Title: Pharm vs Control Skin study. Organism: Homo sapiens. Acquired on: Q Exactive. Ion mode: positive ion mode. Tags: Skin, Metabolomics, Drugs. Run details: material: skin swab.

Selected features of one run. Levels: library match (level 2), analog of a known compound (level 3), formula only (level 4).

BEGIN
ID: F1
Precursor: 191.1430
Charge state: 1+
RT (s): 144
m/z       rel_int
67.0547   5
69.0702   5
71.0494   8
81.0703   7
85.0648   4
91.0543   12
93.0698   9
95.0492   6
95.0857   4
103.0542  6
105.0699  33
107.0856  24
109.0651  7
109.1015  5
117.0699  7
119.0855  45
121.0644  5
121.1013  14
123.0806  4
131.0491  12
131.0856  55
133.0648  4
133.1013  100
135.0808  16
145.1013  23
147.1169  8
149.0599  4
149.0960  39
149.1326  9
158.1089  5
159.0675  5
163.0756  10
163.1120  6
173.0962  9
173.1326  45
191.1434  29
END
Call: The ion is C13H19O+.
Assigned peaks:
m/z 67.0547 C5H7+
m/z 69.0702 C5H9+
m/z 71.0494 C4H7O+
m/z 81.0703 C6H9+
m/z 91.0543 C7H7+
m/z 93.0698 C7H9+ (C6H10O lost)
m/z 95.0492 C6H7O+ (C7H12 lost)
m/z 95.0857 C7H11+ (C6H8O lost)
m/z 103.0542 C8H7+ (C5H12O lost)
m/z 105.0699 C8H9+ (C5H10O lost)
m/z 107.0856 C8H11+ (C5H8O lost)
m/z 109.0651 C7H9O+ (C6H10 lost)
m/z 109.1015 C8H13+ (C5H6O lost)
m/z 117.0699 C9H9+ (C4H10O lost)
m/z 119.0855 C9H11+ (C4H8O lost)
m/z 121.0644 C8H9O+ (C5H10 lost)
m/z 121.1013 C9H13+ (C4H6O lost)
m/z 131.0856 C10H11+ (C3H8O lost)
m/z 133.0648 C9H9O+ (C4H10 lost)
m/z 133.1013 C10H13+ (C3H6O lost)
m/z 135.0808 C9H11O+ (C4H8 lost)
m/z 145.1013 C11H13+ (C2H6O lost)
m/z 147.1169 C11H15+ (C2H4O lost)
m/z 149.0960 C10H13O+ (C3H6 lost)
m/z 149.1326 C11H17+ (C2H2O lost)
m/z 163.1120 C11H15O+ (C2H4 lost)
m/z 173.1326 C13H17+ (H2O lost)
m/z 191.1434 C13H19O+ (precursor)

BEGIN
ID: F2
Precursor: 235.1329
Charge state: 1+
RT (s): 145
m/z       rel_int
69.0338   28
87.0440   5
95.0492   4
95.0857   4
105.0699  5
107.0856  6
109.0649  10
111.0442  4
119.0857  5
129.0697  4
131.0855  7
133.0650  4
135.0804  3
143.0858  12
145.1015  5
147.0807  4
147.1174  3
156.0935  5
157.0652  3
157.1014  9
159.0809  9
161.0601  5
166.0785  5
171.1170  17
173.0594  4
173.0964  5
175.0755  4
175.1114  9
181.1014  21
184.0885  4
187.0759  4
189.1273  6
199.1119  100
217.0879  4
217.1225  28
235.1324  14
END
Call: Likely formula C14H18O3 ([M+H]+, ion C14H19O3+).
Assigned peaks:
m/z 69.0338 C4H5O+
m/z 87.0440 C4H7O2+
m/z 95.0857 C7H11+
m/z 105.0699 C8H9+
m/z 107.0856 C8H11+
m/z 109.0649 C7H9O+
m/z 111.0442 C6H7O2+
m/z 119.0857 C9H11+
m/z 131.0855 C10H11+
m/z 143.0858 C11H11+ (C3H8O3 lost)
m/z 145.1015 C11H13+ (C3H6O3 lost)
m/z 147.0807 C10H11O+ (C4H8O2 lost)
m/z 157.1014 C12H13+ (C2H6O3 lost)
m/z 159.0809 C11H11O+ (C3H8O2 lost)
m/z 161.0601 C10H9O2+ (C4H10O lost)
m/z 171.1170 C13H15+ (CH2O2 + H2O lost)
m/z 173.0964 C12H13O+ (C2H6O2 lost)
m/z 175.0755 C11H11O2+ (C3H8O lost)
m/z 175.1114 C12H15O+ (C2H4O2 lost)
m/z 181.1014 C14H13+ (3 H2O lost)
m/z 187.0759 C12H11O2+ (C2H8O lost)
m/z 189.1273 C13H17O+ (CH2O2 lost)
m/z 199.1119 C14H15O+ (2 H2O lost)
m/z 217.1225 C14H17O2+ (H2O lost)
m/z 235.1324 C14H19O3+ (precursor)

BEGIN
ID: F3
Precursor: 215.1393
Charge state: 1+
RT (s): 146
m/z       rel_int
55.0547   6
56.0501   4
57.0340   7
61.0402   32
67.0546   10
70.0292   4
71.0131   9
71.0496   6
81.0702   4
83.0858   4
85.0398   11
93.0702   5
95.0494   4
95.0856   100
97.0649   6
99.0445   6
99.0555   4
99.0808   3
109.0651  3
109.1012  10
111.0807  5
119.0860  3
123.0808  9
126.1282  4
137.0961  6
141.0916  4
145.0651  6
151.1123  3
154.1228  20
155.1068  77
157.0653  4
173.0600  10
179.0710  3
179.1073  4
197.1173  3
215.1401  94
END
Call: Likely formula C10H18N2O3 ([M+H]+, ion C10H19N2O3+).
Chance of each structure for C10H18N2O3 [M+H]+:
Dethiobiotin, CC1NC(=O)NC1CCCCCC(=O)O: 0.28
not listed: 0.72
Assigned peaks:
m/z 55.0547 C4H7+
m/z 56.0501 C3H6N+
m/z 57.0340 C3H5O+
m/z 67.0546 C5H7+
m/z 70.0292 C3H4NO+
m/z 71.0131 C3H3O2+
m/z 71.0496 C4H7O+
m/z 83.0858 C6H11+
m/z 85.0398 C3H5N2O+
m/z 93.0702 C7H9+
m/z 95.0494 C6H7O+
m/z 95.0856 C7H11+
m/z 97.0649 C6H9O+
m/z 99.0445 C5H7O2+
m/z 109.1012 C8H13+
m/z 111.0807 C7H11O+
m/z 123.0808 C8H11O+ (C2H8N2O2 lost)
m/z 126.1282 C8H16N+ (C2H3NO3 lost)
m/z 137.0961 C9H13O+ (CH6N2O2 lost)
m/z 141.0916 C8H13O2+ (C2H6N2O lost)
m/z 154.1228 C9H16NO+ (CH3NO2 lost)
m/z 155.1068 C9H15O2+ (CH4N2O lost)
m/z 215.1401 C10H19N2O3+ (precursor)

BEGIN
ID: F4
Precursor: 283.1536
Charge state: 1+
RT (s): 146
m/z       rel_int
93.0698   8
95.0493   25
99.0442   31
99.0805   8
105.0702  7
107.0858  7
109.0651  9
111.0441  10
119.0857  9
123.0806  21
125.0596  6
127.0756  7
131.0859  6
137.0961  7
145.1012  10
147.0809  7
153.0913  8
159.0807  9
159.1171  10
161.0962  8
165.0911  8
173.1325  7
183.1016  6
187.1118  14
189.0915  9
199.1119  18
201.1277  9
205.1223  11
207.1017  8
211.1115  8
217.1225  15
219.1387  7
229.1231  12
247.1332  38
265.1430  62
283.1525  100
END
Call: No confident match or formula.

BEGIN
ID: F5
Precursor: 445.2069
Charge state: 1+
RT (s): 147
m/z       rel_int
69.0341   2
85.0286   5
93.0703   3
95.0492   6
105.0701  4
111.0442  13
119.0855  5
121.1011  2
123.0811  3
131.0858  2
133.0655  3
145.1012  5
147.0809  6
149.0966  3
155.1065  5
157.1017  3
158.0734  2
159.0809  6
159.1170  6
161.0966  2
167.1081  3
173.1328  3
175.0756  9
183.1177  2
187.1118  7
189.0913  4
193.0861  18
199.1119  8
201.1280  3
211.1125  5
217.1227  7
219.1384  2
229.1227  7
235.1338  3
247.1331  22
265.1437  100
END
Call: Level 2: C21H32O10 | [M+H]+ | CC(C=CC1(O)C2(C)COC1(C)CC(OC1OC(CO)C(O)C(O)C1O)C2)=CC(=O)O Isomers are not excluded. Compound class: Prenol lipids.
Assigned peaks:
m/z 85.0286 C4H5O2+
m/z 93.0703 C7H9+
m/z 95.0492 C6H7O+
m/z 105.0701 C8H9+
m/z 111.0442 C6H7O2+
m/z 119.0855 C9H11+
m/z 123.0811 C8H11O+
m/z 131.0858 C10H11+
m/z 133.0655 C9H9O+
m/z 145.1012 C11H13+
m/z 147.0809 C10H11O+
m/z 149.0966 C10H13O+
m/z 157.1017 C12H13+
m/z 159.0809 C11H11O+
m/z 159.1170 C12H15+
m/z 161.0966 C11H13O+
m/z 173.1328 C13H17+
m/z 175.0756 C11H11O2+
m/z 183.1177 C14H15+
m/z 187.1118 C13H15O+
m/z 189.0913 C12H13O2+
m/z 193.0861 C11H13O3+
m/z 199.1119 C14H15O+
m/z 201.1280 C14H17O+
m/z 211.1125 C15H15O+
m/z 217.1227 C14H17O2+
m/z 229.1227 C15H17O2+
m/z 247.1331 C15H19O3+
m/z 265.1437 C15H21O4+
